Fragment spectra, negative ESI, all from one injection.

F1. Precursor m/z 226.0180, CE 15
131.038: 100; 146.061: 67 C9H8NO-; 226.018: 8 precursor; 132.042: 8; 147.064: 6; 145.055: 3
Result: C9H8NO4S-; most likely C9H9NO4S as [M-H]-. No structure assigned. Eluted at 3.6 min.
Candidates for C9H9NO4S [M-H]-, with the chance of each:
- Cn1ccc2cc(OS(=O)(=O)O)ccc21 (in silico) 8%
- Cn1cc(OS(=O)(=O)O)c2ccccc21 (in silico) 4%
- none of these 88%

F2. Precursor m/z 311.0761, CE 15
135.045: 100 C8H7O2-; 136.048: 9; 134.037: 8; 137.049: 2; 135.117: 2
Result: C14H15O8-; most likely C14H16O8 as [M-H]-. No structure assigned. Class: Organooxygen compounds. Eluted at 3.2 min.
Candidates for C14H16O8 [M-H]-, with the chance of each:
- C=Cc1ccc(OC2OC(C(=O)O)C(O)C(O)C2O)c(O)c1 23%
- C=Cc1ccc(O)c(OC2OC(C(=O)O)C(O)C(O)C2O)c1 (in silico) 3%
- none of these 74%

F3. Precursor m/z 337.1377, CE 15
269.150: 100; 215.071: 83 C13H11O3-; 145.063: 72; 127.052: 36; 207.149: 30; 216.077: 24
109.042: 22 C5H5N2O-; 331.232: 17; 185.062: 15 C12H9O2-; 258.112: 14 C13H17NNaO3-
Result: C14H22N2NaO6-; most likely C13H22N2O4 as [M-H+HCOONa]-. No structure assigned. Class: Carboxylic acids and derivatives. This ion alone may not settle the call. Eluted at 4.4 min.

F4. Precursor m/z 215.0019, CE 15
135.045: 100 C8H7O2-; 134.037: 11; 136.049: 7
Result: C8H7O5S-; most likely C8H8O5S as [M-H]-. No structure assigned. Eluted at 3.5 min.
Candidates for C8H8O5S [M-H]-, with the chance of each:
- (5-ethenyl-2-hydroxyphenyl)oxidanesulfonic acid, C=Cc1ccc(O)c(OS(=O)(=O)O)c1 21%
- (4-ethenyl-2-hydroxyphenyl) hydrogen sulfate, C=Cc1ccc(OS(=O)(=O)O)c(O)c1 (in silico) 5%
- none of these 74%

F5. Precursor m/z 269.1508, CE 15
145.062: 100 C5H9N2O3-; 207.151: 96 C12H19N2O-; 127.052: 80 C5H7N2O2-; 140.108: 53 C8H14NO-; 109.041: 27 C5H5N2O-; 269.150: 25 precursor
128.035: 23 C5H6NO3-; 208.153: 13; 84.046: 9 C4H6NO-; 101.072: 8 C4H9N2O-
Result: Composition C13H21N2O4-; not identified further. Class: Carboxylic acids and derivatives. Eluted at 4.5 min.

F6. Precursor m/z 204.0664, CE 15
158.063: 100 C10H8NO-; 136.040: 41 C7H6NO2-; 87.016: 32; 178.106: 27; 130.065: 25; 186.053: 25
188.049: 24; 142.065: 21
Result: Composition C11H10NO3-; not identified further. Class: Indoles and derivatives. Eluted at 3.4 min.

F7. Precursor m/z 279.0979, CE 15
93.035: 100 C6H5O-; 159.092: 89 C10H11N2-; 92.051: 43 C6H6N-; 261.087: 33 C13H13N2O4-; 145.061: 28 C5H9N2O3-; 177.103: 21 C10H13N2O-
109.040: 21 C5H5N2O-; 127.051: 17 C5H7N2O2-; 167.046: 15 C7H7N2O3-; 127.056: 11 C10H7-
Result: C13H15N2O5-; most likely C13H16N2O5 as [M-H]-. No structure assigned. Class: Carboxylic acids and derivatives. Eluted at 2.7 min.
Candidates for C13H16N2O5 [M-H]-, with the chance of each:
- 5-amino-5-oxo-2-[(2-phenoxyacetyl)amino]pentanoic acid, NC(=O)CCC(NC(=O)COc1ccccc1)C(=O)O (in silico) 22%
- none of these 78%

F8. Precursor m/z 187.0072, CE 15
107.049: 100 C7H7O-; 108.052: 6; 109.053: 5
Result: C7H7O4S-; most likely C7H8O4S as [M-H]-. No structure assigned. Eluted at 3.7 min.
Candidates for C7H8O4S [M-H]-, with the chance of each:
- p-Cresol sulfate, Cc1ccc(OS(=O)(=O)O)cc1 37%
- o-cresol sulfate, Cc1ccccc1OS(=O)(=O)O 3%
- none of these 60%

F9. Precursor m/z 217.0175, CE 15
137.061: 100 C8H9O2-; 122.037: 31; 138.065: 7; 123.040: 3; 93.035: 2; 217.018: 2 precursor
Result: C8H9O5S-; most likely C8H10O5S as [M-H]-. No structure assigned. Class: Organic sulfuric acids and derivatives. Eluted at 4.0 min.
Candidates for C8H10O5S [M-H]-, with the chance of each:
- (5-ethyl-2-hydroxyphenyl)oxidanesulfonic acid, CCc1ccc(O)c(OS(=O)(=O)O)c1 18%
- 2-methoxy-4-methylphenol sulfate, COc1cc(C)ccc1OS(=O)(=O)O 6%
- (4-ethyl-2-hydroxyphenyl) hydrogen sulfate, CCc1ccc(OS(=O)(=O)O)c(O)c1 (in silico) 4%
- none of these 72%

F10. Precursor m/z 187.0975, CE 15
125.098: 100 C8H13O-; 123.082: 40 C8H11O-; 107.051: 22 C7H7O-; 117.933: 18; 99.856: 14; 187.097: 12 precursor
97.065: 11 C6H9O-; 128.928: 10; 54.052: 8; 126.099: 8
Result: C9H15O4-; most likely C9H16O4 as [M-H]-. No structure assigned. Class: Fatty Acyls. Eluted at 4.2 min.
Candidates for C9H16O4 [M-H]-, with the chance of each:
- Azelaic acid, O=C(O)CCCCCCCC(=O)O 13%
- 4,4-Dimethylheptanedioic acid, CC(C)(CCC(=O)O)CCC(=O)O 3%
- none of these 84%

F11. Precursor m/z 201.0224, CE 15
121.066: 100 C8H9O-; 157.124: 35; 99.081: 21; 106.041: 13; 188.046: 13; 201.022: 13 precursor
79.956: 12
Result: C8H9O4S-; most likely C8H10O4S as [M-H]-. No structure assigned. Class: Organic sulfuric acids and derivatives. Eluted at 4.7 min.
Candidates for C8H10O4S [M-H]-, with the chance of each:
- 3-ethylphenyl sulfate, CCc1cccc(OS(=O)(=O)O)c1 15%
- 4-ethylphenyl hydrogen sulfate, CCc1ccc(OS(=O)(=O)O)cc1 13%
- none of these 72%

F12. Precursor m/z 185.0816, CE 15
107.050: 100 C7H7O-; 123.082: 22 C8H11O-; 106.042: 10; 105.035: 9 C7H5O-; 121.066: 8 C8H9O-; 108.053: 8
141.093: 7 C8H13O2-; 185.078: 5; 79.054: 5 C6H7-; 90.931: 4
Result: C9H13O4-; most likely C9H14O4 as [M-H]-. No structure assigned. Eluted at 3.1 min.
Candidates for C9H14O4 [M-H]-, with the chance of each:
- 1,1-Cyclopentanediacetic acid, O=C(O)CC1(CC(=O)O)CCCC1 6%
- 2-[3-(carboxymethyl)cyclopentyl]acetic acid, O=C(O)CC1CCC(CC(=O)O)C1 4%
- none of these 90%

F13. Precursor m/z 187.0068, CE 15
107.050: 100 C7H7O-; 108.053: 8; 187.007: 6 precursor
Result: Composition C7H7O4S-; not identified further. Eluted at 2.8 min.

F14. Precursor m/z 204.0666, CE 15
103.055: 100 C8H7-; 160.076: 77 C10H10NO-; 130.066: 72 C9H8N-; 161.079: 43; 101.942: 38; 175.039: 26 C10H7O3-
97.115: 20; 95.017: 20; 147.045: 18 C9H7O2-; 117.073: 17
Result: Composition C11H10NO3-; not identified further. Eluted at 4.0 min.

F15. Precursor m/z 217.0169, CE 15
137.061: 100 C8H9O2-; 122.038: 13; 138.064: 9; 156.151: 9; 217.019: 8 precursor; 123.079: 7
136.053: 5; 119.049: 5 C8H7O-; 151.917: 2
Result: C8H9O5S-; most likely C8H10O5S as [M-H]-. No structure assigned. Class: Organic sulfuric acids and derivatives. Eluted at 4.8 min.
Candidates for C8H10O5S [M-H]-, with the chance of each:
- (5-ethyl-2-hydroxyphenyl)oxidanesulfonic acid, CCc1ccc(O)c(OS(=O)(=O)O)c1 18%
- 2-methoxy-4-methylphenol sulfate, COc1cc(C)ccc1OS(=O)(=O)O 6%
- (4-ethyl-2-hydroxyphenyl) hydrogen sulfate, CCc1ccc(OS(=O)(=O)O)c(O)c1 (in silico) 4%
- none of these 72%

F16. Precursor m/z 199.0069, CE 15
119.051: 100 C8H7O-; 120.053: 17; 123.047: 2
Result: C8H7O4S-; most likely C8H8O4S as [M-H]-. No structure assigned. Eluted at 3.9 min.
Candidates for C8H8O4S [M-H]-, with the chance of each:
- 4-vinylphenol sulfate, C=Cc1ccc(OS(=O)(=O)O)cc1 21%
- none of these 79%

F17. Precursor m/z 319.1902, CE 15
319.190: 100 precursor; 275.201: 6 C18H27O2-; 273.185: 4 C18H25O2-; 276.205: 1; 315.746: 1; 177.126: 1
301.179: 1 C19H25O3-; 145.813: 1
Result: Composition C19H27O4-; not identified further. Eluted at 4.8 min.

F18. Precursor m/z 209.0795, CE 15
141.092: 100 C8H13O2-; 209.077: 27; 163.075: 21 C8H12NaO2-; 209.082: 16 precursor; 142.094: 7; 165.088: 6
203.120: 6; 155.040: 5; 181.086: 5 C8H14NaO3-; 144.098: 4
Result: Composition C9H14NaO4-; not identified further. This ion alone may not settle the call. Eluted at 4.2 min.

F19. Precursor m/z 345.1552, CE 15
345.155: 100 precursor; 113.025: 18 C5H5O3-; 85.030: 14 C4H5O2-; 75.009: 5 C2H3O3-; 285.137: 3; 327.141: 2
99.009: 2 C4H3O3-; 87.009: 2 C3H3O3-; 286.139: 2; 112.018: 1
Result: Composition C16H25O8-; not identified further. Eluted at 4.6 min.

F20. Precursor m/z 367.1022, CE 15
191.056: 100 C7H11O6-; 173.045: 42 C7H9O5-; 193.051: 22 C10H9O4-; 134.037: 20; 93.034: 20 C6H5O-; 192.060: 18
163.040: 9; 145.063: 5; 111.045: 4 C6H7O2-; 155.033: 4
Result: Tentative: 3-O-Feruloylquinic acid (C17H20O9, [M-H]-), COc1cc(C=CC(=O)OC2CC(O)(C(=O)O)CC(O)C2O)ccc1O, or a close isomer. Compound class: Organic oxygen compounds / Organooxygen compounds. Eluted at 2.5 min.

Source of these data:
MS platform: Waters SYNAPT G2-S
